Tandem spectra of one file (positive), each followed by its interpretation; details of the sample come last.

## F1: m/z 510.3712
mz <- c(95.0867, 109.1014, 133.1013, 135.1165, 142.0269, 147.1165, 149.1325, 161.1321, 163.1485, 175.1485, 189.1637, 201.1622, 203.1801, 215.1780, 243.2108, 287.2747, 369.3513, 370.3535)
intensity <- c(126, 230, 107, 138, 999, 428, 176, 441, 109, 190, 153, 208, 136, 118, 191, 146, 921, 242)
annotation <- c(NA, "C8H13+", "C10H13+", "C10H15+", "C2H9NO4P+", "C11H15+", "C11H17+", "C12H17+", "C12H19+", "C13H19+", "C14H21+", "C15H21+", "C15H23+", "C16H23+", "C18H27+", "C21H35+", "C27H45+", NA)
Which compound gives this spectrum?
C29H53NO4P+; most likely C29H52NO4P as [M+H]+. No structure assigned. Class: Steroids and steroid derivatives. Confidence 0.73. RT 11.0 min.
Candidates for C29H52NO4P [M+H]+, with the chance of each: CC(C)CCCC(C)C1CCC2C3CC=C4CC(OP(=O)(O)OCCN)CCC4(C)C3CCC12C 0.22 | CC(C)CCCC(C)C1CCC2C3CC=C4CC(NCCOP(=O)(O)O)CCC4(C)C3CCC12C (in silico) 0.04 | none of these 0.74

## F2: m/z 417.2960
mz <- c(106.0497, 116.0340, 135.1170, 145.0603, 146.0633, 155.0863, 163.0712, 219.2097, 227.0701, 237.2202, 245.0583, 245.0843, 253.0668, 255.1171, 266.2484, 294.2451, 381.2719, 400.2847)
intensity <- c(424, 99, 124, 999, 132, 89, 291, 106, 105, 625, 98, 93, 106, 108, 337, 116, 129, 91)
annotation <- c("C3H8NO3+", "C4H6NO3+", "C10H15+", "C5H9N2O3+", NA, "C12H11+", "C5H11N2O4+", "C16H27+", NA, "C16H29O+", NA, NA, NA, NA, "C17H32NO+", NA, "C21H37N2O4+", NA)
What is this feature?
C21H41N2O6+; most likely C21H40N2O6 as [M+H]+. No structure assigned. Confidence 0.92. RT 8.8 min.
Candidates for C21H40N2O6 [M+H]+, with the chance of each: CCCCCCCCCCCCCC(O)CC(=O)NCC(=O)NC(CO)C(=O)O (in silico) 0.18 | CC(C)CCCCCCCCCCC(O)CC(=O)NCC(=O)NC(CO)C(=O)O (in silico) 0.04 | none of these 0.78

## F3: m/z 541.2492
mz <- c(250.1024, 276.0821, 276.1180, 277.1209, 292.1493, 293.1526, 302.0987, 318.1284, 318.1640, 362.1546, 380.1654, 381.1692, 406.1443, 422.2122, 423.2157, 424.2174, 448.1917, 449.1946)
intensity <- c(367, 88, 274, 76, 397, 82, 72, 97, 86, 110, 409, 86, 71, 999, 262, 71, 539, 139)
annotation <- c("C17H13FN+", NA, "C19H15FN+", NA, "C20H19FN+", NA, "C20H13FNO+", NA, "C22H21FN+", NA, NA, NA, NA, NA, NA, NA, NA, NA)
Annotation?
Ion formula C33H34FN2O4+; adduct and structure open. Class: Pyrroles. Confidence 1.00. RT 8.7 min.

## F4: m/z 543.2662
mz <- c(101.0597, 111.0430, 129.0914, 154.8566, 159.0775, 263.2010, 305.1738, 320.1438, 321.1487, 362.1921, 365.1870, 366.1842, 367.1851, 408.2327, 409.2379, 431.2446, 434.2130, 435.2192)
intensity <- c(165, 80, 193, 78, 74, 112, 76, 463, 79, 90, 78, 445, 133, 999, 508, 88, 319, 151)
annotation <- c("C5H9O2+", "C6H7O2+", "C7H13O2+", NA, NA, NA, "C18H25O4+", NA, NA, NA, NA, NA, NA, NA, "C26H33O4+", NA, NA, NA)
Which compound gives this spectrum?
Level 4: C33H35FN2O4 | [M+H]+. RT 10.7 min.

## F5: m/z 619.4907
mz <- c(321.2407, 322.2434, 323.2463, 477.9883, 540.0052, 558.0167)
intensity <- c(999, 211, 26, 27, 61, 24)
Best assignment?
Ion formula C36H68NaO6+; adduct and structure open. Confidence 0.90. RT 10.7 min.

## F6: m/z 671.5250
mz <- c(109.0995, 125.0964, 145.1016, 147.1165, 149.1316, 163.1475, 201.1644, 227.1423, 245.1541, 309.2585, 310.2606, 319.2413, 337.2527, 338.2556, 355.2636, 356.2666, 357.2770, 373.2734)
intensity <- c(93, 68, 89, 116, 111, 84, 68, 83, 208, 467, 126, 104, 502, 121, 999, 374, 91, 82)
annotation <- c(NA, NA, "C11H13+", "C11H15+", "C11H17+", "C12H19+", "C15H21+", "C16H19O+", "C16H21O2+", NA, NA, "C24H31+", "C24H33O+", NA, "C24H35O2+", NA, "C24H37O2+", "C24H37O3+")
What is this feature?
Level 3: C42H70O6 | [M+H]+ | *OC1CCC2(C)C(C1)CC(O)C1C2CC(O)C2(C)C(C(C)CCC(=O)O)CCC12 with * = one 18:2 acyl chain or isomer. RT 13.5 min.

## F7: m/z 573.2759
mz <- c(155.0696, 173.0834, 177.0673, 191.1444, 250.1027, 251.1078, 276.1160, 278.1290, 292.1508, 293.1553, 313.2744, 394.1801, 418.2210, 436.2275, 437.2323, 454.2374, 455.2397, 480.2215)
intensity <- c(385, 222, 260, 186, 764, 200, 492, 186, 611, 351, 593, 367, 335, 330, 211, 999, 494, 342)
annotation <- c("C8H11O3+", NA, "C6H10FN2O3+", "C10H20FO2+", "C17H13FN+", NA, "C16H17FO3+•", "C19H18O2+•", "C20H19FN+", "C17H22FO3+", NA, NA, NA, NA, "C27H33O5+", NA, NA, NA)
What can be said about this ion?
C34H38FN2O5+; most likely C34H37FN2O5 as [M+H]+. No structure assigned. Confidence 0.96. RT 9.0 min.
Candidates for C34H37FN2O5 [M+H]+, with the chance of each: COC(=O)CC(O)CC(O)CCn1c(-c2ccc(F)cc2)c(-c2ccccc2)c(C(=O)Nc2ccccc2)c1C(C)C 0.45 | COC(CC(=O)O)CC(O)CCn1c(-c2ccc(F)cc2)c(-c2ccccc2)c(C(=O)Nc2ccccc2)c1C(C)C 0.16 | CC(C)c1c(C(=O)Nc2ccccc2)c(-c2ccccc2)c(-c2ccc(F)cc2)n1CCC(O)CC(O)CCC(=O)O 0.05 | none of these 0.34

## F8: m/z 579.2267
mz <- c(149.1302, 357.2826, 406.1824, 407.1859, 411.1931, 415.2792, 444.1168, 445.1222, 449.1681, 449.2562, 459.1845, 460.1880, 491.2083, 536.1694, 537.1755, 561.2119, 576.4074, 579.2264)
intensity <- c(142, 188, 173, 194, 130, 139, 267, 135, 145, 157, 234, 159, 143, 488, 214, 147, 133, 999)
annotation <- c(NA, NA, "C25H25FNO3+", "C25H27O5+", NA, NA, NA, NA, NA, "C31H33N2O+", NA, NA, NA, "C30H26FN2NaO5+•", NA, "C33H31FN2NaO4+", NA, "precursor")
Best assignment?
C33H33FN2NaO5+; most likely C33H33FN2O5 as [M+Na]+. No structure assigned. Another ion of the same compound would help confirm this. Confidence 0.92. RT 8.5 min.

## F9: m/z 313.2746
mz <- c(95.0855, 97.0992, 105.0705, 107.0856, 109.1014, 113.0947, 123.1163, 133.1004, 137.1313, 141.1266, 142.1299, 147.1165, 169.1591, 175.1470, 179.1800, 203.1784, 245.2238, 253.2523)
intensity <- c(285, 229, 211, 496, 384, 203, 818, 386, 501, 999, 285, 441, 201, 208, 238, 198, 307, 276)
annotation <- c("C7H11+", NA, "C8H9+", "C8H11+", "C8H13+", NA, "C9H15+", "C10H13+", "C10H17+", "C9H17O+", NA, "C11H15+", "C11H21O+", NA, "C13H23+", NA, NA, "C17H33O+")
Identity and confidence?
C19H37O3+; most likely C19H36O3 as [M+H]+. No structure assigned. Class: Fatty Acyls. Confidence 0.90. RT 12.2 min.

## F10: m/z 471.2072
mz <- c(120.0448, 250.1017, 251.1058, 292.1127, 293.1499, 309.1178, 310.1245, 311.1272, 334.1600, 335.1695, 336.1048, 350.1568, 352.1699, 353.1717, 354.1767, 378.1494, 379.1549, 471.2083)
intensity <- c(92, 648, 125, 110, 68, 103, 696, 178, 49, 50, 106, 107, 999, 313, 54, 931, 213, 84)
annotation <- c(NA, "C17H13FN+", NA, NA, NA, NA, "C19H17FNO2+", NA, NA, NA, NA, "C22H21FNO2+", NA, NA, NA, NA, NA, "precursor")
Best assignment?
C29H28FN2O3+; most likely C29H27FN2O3 as [M+H]+. No structure assigned. Class: Pyrroles. Confidence 0.96. RT 9.0 min.
Candidates for C29H27FN2O3 [M+H]+, with the chance of each: CC(C)c1c(C(=O)Nc2ccccc2)c(-c2ccccc2)c(-c2ccc(F)cc2)n1CCC(=O)O (in silico) 0.18 | none of these 0.82

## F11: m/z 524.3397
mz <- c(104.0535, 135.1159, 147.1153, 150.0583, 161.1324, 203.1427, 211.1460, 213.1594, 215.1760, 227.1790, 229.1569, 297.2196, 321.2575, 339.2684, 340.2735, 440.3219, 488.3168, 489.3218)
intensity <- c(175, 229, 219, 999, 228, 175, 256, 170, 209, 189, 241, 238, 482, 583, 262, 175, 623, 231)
annotation <- c("C4H10NS+", "C10H15+", NA, "C5H12NO2S+", "C12H17+", "C14H19O+", NA, NA, NA, "C17H23+", "C16H21O+", "C21H29O+", NA, "C24H35O+", NA, NA, "C29H46NO3S+", NA)
Annotation?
Tentative: Met-DCA (C29H49NO5S, [M+H]+), CSCCC(NC(=O)CCC(C)C1CCC2C3CCC4CC(O)CCC4(C)C3CC(O)C12C)C(=O)O, or a close isomer. RT 8.3 min.

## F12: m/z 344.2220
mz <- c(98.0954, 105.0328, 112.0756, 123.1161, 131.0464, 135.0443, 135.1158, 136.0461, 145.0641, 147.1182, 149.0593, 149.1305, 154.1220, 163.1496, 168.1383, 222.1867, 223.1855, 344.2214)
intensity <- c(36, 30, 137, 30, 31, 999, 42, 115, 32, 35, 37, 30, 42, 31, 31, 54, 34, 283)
annotation <- c("C6H12N+", NA, "C6H10NO+", NA, NA, "C8H7O2+", NA, NA, "C10H9O+", NA, NA, NA, "C9H16NO+", NA, NA, NA, NA, "precursor")
What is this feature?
Tentative: Piperolein B (C21H29NO3, [M+H]+), O=C(CCCCCCC=Cc1ccc2c(c1)OCO2)N1CCCCC1, or a close isomer. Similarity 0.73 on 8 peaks. RT 9.8 min.

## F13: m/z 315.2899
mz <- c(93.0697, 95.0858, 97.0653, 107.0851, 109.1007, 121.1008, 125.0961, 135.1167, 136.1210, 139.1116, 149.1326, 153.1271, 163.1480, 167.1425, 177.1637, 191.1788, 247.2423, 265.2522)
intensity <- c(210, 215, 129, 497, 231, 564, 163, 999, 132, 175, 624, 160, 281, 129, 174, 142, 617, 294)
annotation <- c("C7H9+", "C7H11+", "C6H9O+", "C8H11+", "C8H13+", "C9H13+", "C8H13O+", "C10H15+", NA, "C9H15O+", "C11H17+", "C10H17O+", "C12H19+", "C11H19O+", NA, NA, "C18H31+", "C18H33O+")
Identity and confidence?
C19H39O3+; most likely C19H38O3 as [M+H]+. No structure assigned. Confidence 0.98. RT 11.9 min.

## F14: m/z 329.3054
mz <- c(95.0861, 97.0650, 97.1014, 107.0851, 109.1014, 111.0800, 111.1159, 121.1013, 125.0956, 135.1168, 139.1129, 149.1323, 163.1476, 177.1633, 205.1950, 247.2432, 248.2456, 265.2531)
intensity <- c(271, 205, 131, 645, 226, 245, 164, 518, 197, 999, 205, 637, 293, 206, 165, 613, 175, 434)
annotation <- c("C7H11+", "C6H9O+", "C7H13+", "C8H11+", "C8H13+", "C7H11O+", "C8H15+", "C9H13+", "C8H13O+", "C10H15+", NA, "C11H17+", "C12H19+", "C13H21+", NA, "C18H31+", NA, "C18H33O+")
Which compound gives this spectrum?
C20H41O3+; most likely C20H40O3 as [M+H]+. No structure assigned. Class: Fatty Acyls. Confidence 0.97. RT 12.4 min.
Candidates for C20H40O3 [M+H]+, with the chance of each: ethyl 18-hydroxyoctadecanoate, CCOC(=O)CCCCCCCCCCCCCCCCCO 0.08 | ethyl 12-hydroxyoctadecanoate, CCCCCCC(O)CCCCCCCCCCC(=O)OCC 0.06 | ethyl 10-hydroxyoctadecanoate, CCCCCCCCC(O)CCCCCCCCC(=O)OCC 0.04 | none of these 0.82

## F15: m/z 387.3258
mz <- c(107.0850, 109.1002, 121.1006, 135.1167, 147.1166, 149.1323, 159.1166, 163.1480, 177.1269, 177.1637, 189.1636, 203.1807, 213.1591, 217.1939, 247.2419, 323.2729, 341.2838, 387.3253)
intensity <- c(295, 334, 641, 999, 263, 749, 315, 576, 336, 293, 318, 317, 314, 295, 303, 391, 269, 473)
annotation <- c("C8H11+", "C8H13+", "C9H13+", "C10H15+", "C11H15+", "C11H17+", "C12H15+", "C12H19+", "C12H17O+", "C13H21+", "C14H21+", NA, NA, "C16H25+", "C18H31+", "C24H35+", "C24H37O+", "precursor")
Identity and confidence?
Ion formula C26H43O2+; adduct and structure open. Confidence 1.00. RT 12.3 min.

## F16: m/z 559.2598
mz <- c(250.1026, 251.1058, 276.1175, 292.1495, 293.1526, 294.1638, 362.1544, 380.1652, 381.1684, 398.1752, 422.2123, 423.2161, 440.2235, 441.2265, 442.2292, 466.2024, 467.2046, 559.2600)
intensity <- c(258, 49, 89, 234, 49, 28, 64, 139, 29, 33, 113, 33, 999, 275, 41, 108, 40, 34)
annotation <- c("C17H13FN+", NA, "C19H15FN+", "C20H19FN+", NA, NA, NA, NA, NA, NA, NA, NA, NA, NA, NA, NA, NA, "precursor")
Annotation?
C33H36FN2O5+; most likely C33H35FN2O5 as [M+H]+. No structure assigned. Confidence 1.00. RT 8.2 min.

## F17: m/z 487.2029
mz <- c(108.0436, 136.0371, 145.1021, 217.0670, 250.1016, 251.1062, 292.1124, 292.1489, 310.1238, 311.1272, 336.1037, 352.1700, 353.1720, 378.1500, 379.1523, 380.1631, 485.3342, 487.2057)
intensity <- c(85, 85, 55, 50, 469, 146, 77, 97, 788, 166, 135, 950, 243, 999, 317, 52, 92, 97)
annotation <- c("C6H6NO+", NA, "C8H14FO+", "C13H10FO2+", "C17H13FN+", NA, NA, "C20H19FN+", NA, NA, NA, NA, NA, NA, NA, NA, NA, "precursor")
Annotation?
C29H28FN2O4+; most likely C29H27FN2O4 as [M+H]+. No structure assigned. Confidence 0.94. RT 8.7 min.
Candidates for C29H27FN2O4 [M+H]+, with the chance of each: CC(C)c1c(C(=O)Nc2ccc(O)cc2)c(-c2ccccc2)c(-c2ccc(F)cc2)n1CCC(=O)O (in silico) 0.22 | none of these 0.78

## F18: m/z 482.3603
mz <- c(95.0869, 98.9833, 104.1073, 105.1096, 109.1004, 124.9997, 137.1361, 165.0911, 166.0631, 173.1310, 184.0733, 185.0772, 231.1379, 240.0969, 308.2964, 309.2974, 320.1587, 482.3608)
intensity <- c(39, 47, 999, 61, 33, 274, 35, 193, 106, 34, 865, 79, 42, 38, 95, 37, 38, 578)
annotation <- c(NA, NA, "C5H14NO+", NA, NA, "C2H6O4P+", NA, NA, NA, NA, "C5H15NO4P+", NA, NA, NA, NA, NA, NA, "precursor")
Which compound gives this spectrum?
Tentative: LPC O-16:0 (C24H52NO6P, [M+H]+). Branching and the place of the chain on the backbone are not determined. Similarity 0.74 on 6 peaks. RT 9.3 min.

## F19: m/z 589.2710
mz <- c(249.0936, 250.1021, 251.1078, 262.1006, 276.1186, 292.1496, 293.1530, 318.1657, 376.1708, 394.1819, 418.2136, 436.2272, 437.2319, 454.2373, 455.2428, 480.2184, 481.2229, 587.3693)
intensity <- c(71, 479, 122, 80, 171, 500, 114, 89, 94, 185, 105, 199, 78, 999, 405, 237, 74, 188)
annotation <- c(NA, "C17H13FN+", NA, "C18H13FN+", "C19H15FN+", "C20H19FN+", NA, "C22H21FN+", NA, NA, NA, NA, NA, NA, NA, NA, NA, NA)
Which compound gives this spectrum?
C34H38FN2O6+; most likely C34H37FN2O6 as [M+H]+. No structure assigned. Confidence 0.96. RT 8.7 min.
Candidates for C34H37FN2O6 [M+H]+, with the chance of each: COC(=O)CC(O)CC(O)CCn1c(-c2ccc(F)cc2)c(-c2ccccc2)c(C(=O)Nc2ccc(O)cc2)c1C(C)C (in silico) 0.06 | COC(=O)CC(O)CC(O)CCn1c(-c2ccc(F)cc2)c(-c2ccccc2)c(C(=O)Nc2ccccc2O)c1C(C)C (in silico) 0.06 | none of these 0.88

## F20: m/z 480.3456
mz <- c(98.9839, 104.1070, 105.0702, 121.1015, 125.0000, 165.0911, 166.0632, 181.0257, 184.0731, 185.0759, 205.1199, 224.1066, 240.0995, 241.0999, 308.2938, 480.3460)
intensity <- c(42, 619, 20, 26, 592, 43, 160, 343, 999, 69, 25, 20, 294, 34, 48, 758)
annotation <- c("H4O4P+", "C5H14NO+", NA, NA, "C2H6O4P+", "C10H13O2+", "C5H13NO3P+", "C5H10O5P+", "C5H15NO4P+", NA, NA, NA, "C8H19NO5P+", NA, "C20H38NO+", "precursor")
Annotation?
C24H51NO6P+; most likely C24H50NO6P as [M+H]+. No structure assigned. Class: Glycerophospholipids. Confidence 0.97. RT 9.4 min.

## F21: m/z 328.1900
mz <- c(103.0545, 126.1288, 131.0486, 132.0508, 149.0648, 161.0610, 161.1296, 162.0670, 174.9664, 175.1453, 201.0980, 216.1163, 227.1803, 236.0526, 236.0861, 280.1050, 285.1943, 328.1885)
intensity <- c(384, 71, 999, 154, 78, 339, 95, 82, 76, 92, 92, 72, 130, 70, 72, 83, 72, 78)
annotation <- c("C8H7+", NA, "C9H7O+", NA, NA, NA, NA, NA, NA, NA, NA, NA, "C17H23+", NA, NA, NA, NA, "precursor")
What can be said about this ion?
Ion formula C20H26NO3+; adduct and structure open. Confidence 0.94. RT 8.9 min.

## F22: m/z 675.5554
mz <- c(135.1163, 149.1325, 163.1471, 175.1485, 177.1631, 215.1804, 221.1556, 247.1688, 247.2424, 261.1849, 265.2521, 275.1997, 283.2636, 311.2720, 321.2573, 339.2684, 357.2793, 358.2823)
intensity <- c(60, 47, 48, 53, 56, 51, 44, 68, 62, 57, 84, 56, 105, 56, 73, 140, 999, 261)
annotation <- c("C10H15+", "C11H17+", "C12H19+", "C13H19+", "C13H21+", "C16H23+", NA, "C16H23O2+", "C18H31+", "C17H25O2+", "C18H33O+", "C18H27O2+", "C18H35O2+", "C23H35+", "C24H33+", "C24H35O+", "C24H37O2+", NA)
Identity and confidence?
Ion formula C42H75O6+; adduct and structure open. Confidence 0.90. RT 14.1 min.

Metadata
Organisms in the study include: Homo sapiens, Rattus norvegicus
Acquired on: maXis
Preparation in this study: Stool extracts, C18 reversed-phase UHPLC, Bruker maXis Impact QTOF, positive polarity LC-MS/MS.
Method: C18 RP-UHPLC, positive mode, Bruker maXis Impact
Material: stool
Study: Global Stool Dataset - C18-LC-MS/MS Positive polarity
Tags: Stool
Repository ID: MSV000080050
